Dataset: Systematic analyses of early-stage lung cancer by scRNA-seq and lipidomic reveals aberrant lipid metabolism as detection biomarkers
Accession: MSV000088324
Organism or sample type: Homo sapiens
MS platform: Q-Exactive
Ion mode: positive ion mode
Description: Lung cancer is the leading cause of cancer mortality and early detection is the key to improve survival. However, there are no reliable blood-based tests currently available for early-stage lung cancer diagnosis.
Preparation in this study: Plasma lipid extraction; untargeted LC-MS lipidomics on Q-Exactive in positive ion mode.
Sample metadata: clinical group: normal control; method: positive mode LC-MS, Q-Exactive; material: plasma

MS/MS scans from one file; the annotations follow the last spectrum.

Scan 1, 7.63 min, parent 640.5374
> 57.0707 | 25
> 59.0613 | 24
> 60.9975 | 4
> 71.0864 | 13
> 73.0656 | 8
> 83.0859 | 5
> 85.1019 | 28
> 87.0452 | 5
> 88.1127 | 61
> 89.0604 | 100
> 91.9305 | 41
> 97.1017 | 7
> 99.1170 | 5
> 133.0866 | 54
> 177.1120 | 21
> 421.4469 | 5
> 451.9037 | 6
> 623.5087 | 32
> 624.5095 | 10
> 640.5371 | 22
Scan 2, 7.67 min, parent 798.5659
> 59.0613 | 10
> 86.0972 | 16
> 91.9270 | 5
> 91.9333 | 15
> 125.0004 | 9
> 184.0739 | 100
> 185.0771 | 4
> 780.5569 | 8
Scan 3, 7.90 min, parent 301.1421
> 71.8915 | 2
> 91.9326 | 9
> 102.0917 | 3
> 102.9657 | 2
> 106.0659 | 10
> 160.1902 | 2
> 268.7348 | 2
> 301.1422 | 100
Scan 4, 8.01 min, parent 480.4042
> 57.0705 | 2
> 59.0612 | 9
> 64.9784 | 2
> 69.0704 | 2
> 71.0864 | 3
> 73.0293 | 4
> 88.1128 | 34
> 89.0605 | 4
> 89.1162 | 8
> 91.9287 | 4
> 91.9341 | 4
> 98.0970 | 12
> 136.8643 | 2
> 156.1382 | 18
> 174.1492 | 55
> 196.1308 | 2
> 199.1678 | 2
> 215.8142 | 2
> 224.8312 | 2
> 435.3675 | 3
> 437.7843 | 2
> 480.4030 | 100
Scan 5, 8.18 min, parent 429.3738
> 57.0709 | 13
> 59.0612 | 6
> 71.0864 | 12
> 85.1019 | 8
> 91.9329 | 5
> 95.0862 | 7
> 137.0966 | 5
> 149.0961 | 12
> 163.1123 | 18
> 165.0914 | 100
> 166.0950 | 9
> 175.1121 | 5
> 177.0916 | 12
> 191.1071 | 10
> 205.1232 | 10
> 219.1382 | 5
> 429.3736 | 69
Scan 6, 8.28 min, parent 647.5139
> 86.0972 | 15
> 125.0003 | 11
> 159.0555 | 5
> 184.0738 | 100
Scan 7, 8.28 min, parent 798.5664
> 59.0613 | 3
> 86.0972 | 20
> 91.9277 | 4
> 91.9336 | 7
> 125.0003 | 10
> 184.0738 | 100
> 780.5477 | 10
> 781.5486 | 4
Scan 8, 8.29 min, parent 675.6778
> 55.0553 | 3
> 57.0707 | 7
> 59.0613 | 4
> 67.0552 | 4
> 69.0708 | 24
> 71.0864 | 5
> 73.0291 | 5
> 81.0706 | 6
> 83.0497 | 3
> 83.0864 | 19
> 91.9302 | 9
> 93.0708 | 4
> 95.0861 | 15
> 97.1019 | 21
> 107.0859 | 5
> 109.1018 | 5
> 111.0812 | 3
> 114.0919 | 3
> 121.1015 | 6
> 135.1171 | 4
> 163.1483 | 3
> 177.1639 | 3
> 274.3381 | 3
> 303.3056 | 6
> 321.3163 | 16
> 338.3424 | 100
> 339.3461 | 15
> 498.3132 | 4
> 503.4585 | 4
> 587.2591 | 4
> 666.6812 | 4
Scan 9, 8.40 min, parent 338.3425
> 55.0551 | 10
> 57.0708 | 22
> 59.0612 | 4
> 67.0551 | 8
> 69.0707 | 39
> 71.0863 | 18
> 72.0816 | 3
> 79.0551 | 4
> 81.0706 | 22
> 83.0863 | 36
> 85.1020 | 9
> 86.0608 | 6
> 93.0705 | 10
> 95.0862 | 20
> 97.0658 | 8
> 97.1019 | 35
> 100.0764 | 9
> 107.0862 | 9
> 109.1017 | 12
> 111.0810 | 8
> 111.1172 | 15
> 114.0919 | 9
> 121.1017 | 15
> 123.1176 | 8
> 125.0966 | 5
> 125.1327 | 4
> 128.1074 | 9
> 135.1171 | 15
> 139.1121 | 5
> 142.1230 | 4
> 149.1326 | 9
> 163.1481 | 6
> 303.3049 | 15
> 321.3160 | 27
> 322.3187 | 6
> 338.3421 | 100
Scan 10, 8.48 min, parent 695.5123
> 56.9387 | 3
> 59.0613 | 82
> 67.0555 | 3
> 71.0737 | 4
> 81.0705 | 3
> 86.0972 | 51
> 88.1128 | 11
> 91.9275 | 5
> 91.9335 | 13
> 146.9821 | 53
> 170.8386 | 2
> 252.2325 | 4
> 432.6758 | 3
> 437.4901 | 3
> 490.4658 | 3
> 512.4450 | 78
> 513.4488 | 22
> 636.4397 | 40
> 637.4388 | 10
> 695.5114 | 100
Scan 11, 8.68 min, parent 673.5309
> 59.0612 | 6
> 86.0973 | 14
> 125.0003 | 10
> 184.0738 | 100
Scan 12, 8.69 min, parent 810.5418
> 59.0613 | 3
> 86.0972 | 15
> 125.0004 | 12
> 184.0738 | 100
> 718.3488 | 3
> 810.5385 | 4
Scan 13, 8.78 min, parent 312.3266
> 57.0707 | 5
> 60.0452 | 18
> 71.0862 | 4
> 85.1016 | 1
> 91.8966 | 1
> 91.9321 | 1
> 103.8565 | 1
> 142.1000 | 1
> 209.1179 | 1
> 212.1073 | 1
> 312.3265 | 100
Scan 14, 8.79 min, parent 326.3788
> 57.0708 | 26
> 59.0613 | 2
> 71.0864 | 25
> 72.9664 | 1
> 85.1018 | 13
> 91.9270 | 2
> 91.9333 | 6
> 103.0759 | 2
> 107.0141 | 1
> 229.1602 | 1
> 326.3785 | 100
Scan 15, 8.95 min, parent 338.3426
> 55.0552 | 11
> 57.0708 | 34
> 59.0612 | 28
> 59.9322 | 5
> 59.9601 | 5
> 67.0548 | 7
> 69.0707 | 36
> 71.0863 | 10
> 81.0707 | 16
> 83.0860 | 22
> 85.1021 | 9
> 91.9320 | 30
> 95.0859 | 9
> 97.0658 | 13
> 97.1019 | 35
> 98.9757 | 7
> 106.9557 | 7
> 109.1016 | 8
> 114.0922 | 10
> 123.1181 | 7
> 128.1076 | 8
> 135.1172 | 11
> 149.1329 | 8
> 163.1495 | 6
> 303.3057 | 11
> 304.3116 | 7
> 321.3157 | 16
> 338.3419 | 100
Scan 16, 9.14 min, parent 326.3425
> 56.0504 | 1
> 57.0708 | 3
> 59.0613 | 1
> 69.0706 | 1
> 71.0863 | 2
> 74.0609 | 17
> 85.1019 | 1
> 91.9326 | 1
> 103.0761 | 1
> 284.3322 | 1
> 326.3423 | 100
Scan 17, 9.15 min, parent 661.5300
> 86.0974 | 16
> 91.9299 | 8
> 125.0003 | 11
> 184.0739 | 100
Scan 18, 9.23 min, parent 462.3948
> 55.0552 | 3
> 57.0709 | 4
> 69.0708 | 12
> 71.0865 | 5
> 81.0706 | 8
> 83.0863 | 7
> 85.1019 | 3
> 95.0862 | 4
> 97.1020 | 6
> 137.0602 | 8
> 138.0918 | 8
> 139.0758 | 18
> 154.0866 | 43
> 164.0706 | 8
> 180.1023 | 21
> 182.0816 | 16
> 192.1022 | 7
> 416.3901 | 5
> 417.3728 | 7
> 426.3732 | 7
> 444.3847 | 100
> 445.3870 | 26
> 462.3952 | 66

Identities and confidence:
1 (640.5374): Ion formula C34H74NO9+; adduct and structure open. Class: Organooxygen compounds.
Peaks: m/z 57.0707 C4H9+ | m/z 71.0864 C5H11+ | m/z 73.0656 C4H9O+ | m/z 83.0859 C6H11+ | m/z 85.1019 C6H13+ | m/z 87.0452 C4H7O2+ | m/z 97.1017 C7H13+ | m/z 99.1170 C7H15+ | m/z 623.5087 C34H71O9+ (NH3 lost) | m/z 640.5371 C34H74NO9+ precursor
2 (798.5659): Lipid PC 36:4;O (C44H80NO9P, [M+H]+); chains and positions are not fixed.
Peaks: m/z 86.0972 C5H12N+ | m/z 125.0004 C2H6O4P+ | m/z 184.0739 C5H15NO4P+ | m/z 780.5569 C44H79NO8P+ (H2O lost)
3 (301.1421): Not annotated.
4 (480.4042): Ion formula C27H55NNaO4+; adduct and structure open. Class: Fatty Acyls. Another ion of the same compound would help confirm this.
Peaks: m/z 71.0864 C5H11+ | m/z 73.0293 C3H5O2+ | m/z 88.1128 C5H14N+ | m/z 98.0970 C6H12N+ | m/z 156.1382 C9H18NO+ | m/z 174.1492 C9H20NO2+ | m/z 196.1308 C9H19NNaO2+ | m/z 480.4030 C27H55NNaO4+ precursor
5 (429.3738): Ion formula C29H49O2+; adduct and structure open. Class: Prenol lipids.
Ranked candidates: Cc1c(C)c2c(c(C)c1O)C=CC(C)(CCCC(C)CCCC(C)CCCC(C)C)O2 as [M+H]+, p=12% | Tocopherylquinone, CC1=C(C)C(=O)C(CCC(C)(O)CCCC(C)CCCC(C)CCCC(C)C)=C(C)C1=O as [M+H-H2O]+, p=9% | Cc1c(C)c2c(c(C)c1O)CCC(C)(CCCC(C)CCCC(C)CCCC(C)(C)O)O2 as [M+H-H2O]+, p=4% | 13-hydroxy-alpha-tocopherol, Cc1c(C)c2c(c(C)c1O)CCC(C)(CCCC(C)CCCC(C)CCCC(C)CO)O2 as [M+H-H2O]+, p=3% | something else, p=72%
Peaks: m/z 57.0709 C4H9+ | m/z 71.0864 C5H11+ | m/z 85.1019 C6H13+ | m/z 95.0862 C7H11+ | m/z 137.0966 C9H13O+ | m/z 149.0961 C10H13O+ | m/z 163.1123 C11H15O+ | m/z 165.0914 C10H13O2+ | m/z 175.1121 C12H15O+ | m/z 177.0916 C11H13O2+ | m/z 191.1071 C12H15O2+ | m/z 205.1232 C13H17O2+ | m/z 219.1382 C14H19O2+ | m/z 429.3736 C29H49O2+ precursor
6 (647.5139): [M+H]+ of SM 30:1;O2, C35H71N2O6P (rule-based lipid annotation).
Peaks: m/z 86.0972 C5H12N+ | m/z 125.0003 C2H6O4P+ | m/z 159.0555 C9H7N2O+ | m/z 184.0738 C5H15NO4P+
7 (798.5664): Lipid PC 36:4;O (C44H80NO9P, [M+H]+); chains and positions are not fixed.
Peaks: m/z 86.0972 C5H12N+ | m/z 125.0003 C2H6O4P+ | m/z 184.0738 C5H15NO4P+
8 (675.6778): Ion formula C44H87N2O2+; adduct and structure open.
Peaks: m/z 57.0707 C4H9+ | m/z 59.0613 C2H7N2+ | m/z 67.0552 C5H7+ | m/z 69.0708 C5H9+ | m/z 71.0864 C5H11+ | m/z 73.0291 C3H5O2+ | m/z 81.0706 C6H9+ | m/z 83.0864 C6H11+ | m/z 93.0708 C7H9+ | m/z 95.0861 C7H11+ | m/z 97.1019 C7H13+ | m/z 107.0859 C8H11+ | m/z 109.1018 C8H13+ | m/z 121.1015 C9H13+ | m/z 303.3056 C22H39+ | m/z 321.3163 C22H41O+ | m/z 338.3424 C22H44NO+
9 (338.3425): Lipid FA 22:1 amide (C22H43NO, [M+H]+), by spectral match. Double-bond position and branching are not determined.
Peaks: m/z 55.0551 C4H7+ | m/z 57.0708 C4H9+ | m/z 67.0551 C5H7+ | m/z 69.0707 C5H9+ | m/z 71.0863 C5H11+ | m/z 79.0551 C6H7+ | m/z 81.0706 C6H9+ | m/z 83.0863 C6H11+ | m/z 85.1020 C6H13+ | m/z 86.0608 C4H8NO+ | m/z 93.0705 C7H9+ | m/z 95.0862 C7H11+ | m/z 97.0658 C6H9O+ | m/z 97.1019 C7H13+ | m/z 100.0764 C5H10NO+ | m/z 107.0862 C8H11+ | m/z 109.1017 C8H13+ | m/z 111.0810 C7H11O+ | m/z 111.1172 C8H15+ | m/z 114.0919 C6H12NO+ | m/z 121.1017 C9H13+ | m/z 123.1176 C9H15+ | m/z 125.0966 C8H13O+ | m/z 125.1327 C9H17+ | m/z 128.1074 C7H14NO+ | m/z 135.1171 C10H15+ | m/z 139.1121 C9H15O+ (C13H29N lost) | m/z 142.1230 C8H16NO+ (C14H28 lost) | m/z 149.1326 C11H17+ (C11H27NO lost) | m/z 163.1481 C12H19+ (C10H25NO lost) | m/z 303.3049 C22H39+ (H2O + NH3 lost) | m/z 321.3160 C22H41O+ (NH3 lost) | m/z 338.3421 C22H44NO+ precursor
10 (695.5123): Likely formula C37H73N2O6P ([M+Na]+, ion C37H73N2NaO6P+). Class: Sphingolipids.
Peaks: m/z 59.0613 C2H7N2+ | m/z 81.0705 C6H9+ | m/z 86.0972 C5H12N+ | m/z 88.1128 C5H14N+ | m/z 636.4397 C34H64NNaO6P+ (C3H9N lost) | m/z 637.4388 C33H63N2NaO6P+ (C4H10 lost) | m/z 695.5114 C37H73N2NaO6P+ precursor
11 (673.5309): [M+H]+ of SM 32:2;O2, C37H73N2O6P (rule-based lipid annotation).
Peaks: m/z 59.0612 C2H7N2+ | m/z 86.0973 C5H12N+ | m/z 125.0003 C2H6O4P+ | m/z 184.0738 C5H15NO4P+
12 (810.5418): No annotation.
13 (312.3266): Likely formula C20H41NO ([M+H]+, ion C20H42NO+).
Ranked candidates for C20H41NO [M+H]+: N-octadecylacetamide, CCCCCCCCCCCCCCCCCCNC(C)=O, p=56% | something else, p=44%
Peaks: m/z 57.0707 C4H9+ | m/z 60.0452 C2H6NO+ | m/z 71.0862 C5H11+ | m/z 85.1016 C6H13+ | m/z 312.3265 C20H42NO+ precursor
14 (326.3788): Ion formula C22H48N+; adduct and structure open.
Peaks: m/z 57.0708 C4H9+ | m/z 71.0864 C5H11+ | m/z 85.1018 C6H13+ | m/z 326.3785 C22H48N+ precursor
15 (338.3426): Level 3: C22H43NO | [M+H]+ | FA 22:1 amide or isomer. Double-bond position and branching are not determined.
Peaks: m/z 55.0552 C4H7+ | m/z 57.0708 C4H9+ | m/z 67.0548 C5H7+ | m/z 69.0707 C5H9+ | m/z 71.0863 C5H11+ | m/z 81.0707 C6H9+ | m/z 83.0860 C6H11+ | m/z 85.1021 C6H13+ | m/z 95.0859 C7H11+ | m/z 97.0658 C6H9O+ | m/z 97.1019 C7H13+ | m/z 109.1016 C8H13+ | m/z 114.0922 C6H12NO+ | m/z 123.1181 C9H15+ | m/z 128.1076 C7H14NO+ | m/z 135.1172 C10H15+ | m/z 149.1329 C11H17+ (C11H27NO lost) | m/z 163.1495 C12H19+ (C10H25NO lost) | m/z 303.3057 C22H39+ (H2O + NH3 lost) | m/z 321.3157 C22H41O+ (NH3 lost) | m/z 338.3419 C22H44NO+ precursor
16 (326.3425): Likely formula C21H43NO ([M+H]+, ion C21H44NO+).
Ranked candidates for C21H43NO [M+H]+: N-methyl-N-octadecylacetamide, CCCCCCCCCCCCCCCCCCN(C)C(C)=O, p=48% | something else, p=52%
Peaks: m/z 56.0504 C3H6N+ | m/z 57.0708 C4H9+ | m/z 69.0706 C5H9+ | m/z 71.0863 C5H11+ | m/z 74.0609 C3H8NO+ | m/z 85.1019 C6H13+ | m/z 284.3322 C19H42N+ (C2H2O lost) | m/z 326.3423 C21H44NO+ precursor
17 (661.5300): sphingomyelin; SM 31:1;O2; C36H73N2O6P; [M+H]+. Only the total of carbons and double bonds is known.
Peaks: m/z 86.0974 C5H12N+ | m/z 125.0003 C2H6O4P+ | m/z 184.0739 C5H15NO4P+
18 (462.3948): Ion formula C29H52NO3+; adduct and structure open.
Peaks: m/z 57.0709 C4H9+ | m/z 69.0708 C5H9+ | m/z 71.0865 C5H11+ | m/z 81.0706 C6H9+ | m/z 83.0863 C6H11+ | m/z 95.0862 C7H11+ | m/z 97.1020 C7H13+ | m/z 137.0602 C8H9O2+ | m/z 138.0918 C8H12NO+ | m/z 139.0758 C8H11O2+ | m/z 154.0866 C8H12NO2+ | m/z 164.0706 C9H10NO2+ | m/z 180.1023 C10H14NO2+ | m/z 182.0816 C9H12NO3+ | m/z 192.1022 C11H14NO2+ | m/z 416.3901 C28H50NO+ (CH2O2 lost) | m/z 417.3728 C28H49O2+ (CH3NO lost) | m/z 426.3732 C29H48NO+ (2 H2O lost) | m/z 444.3847 C29H50NO2+ (H2O lost) | m/z 462.3952 C29H52NO3+ precursor
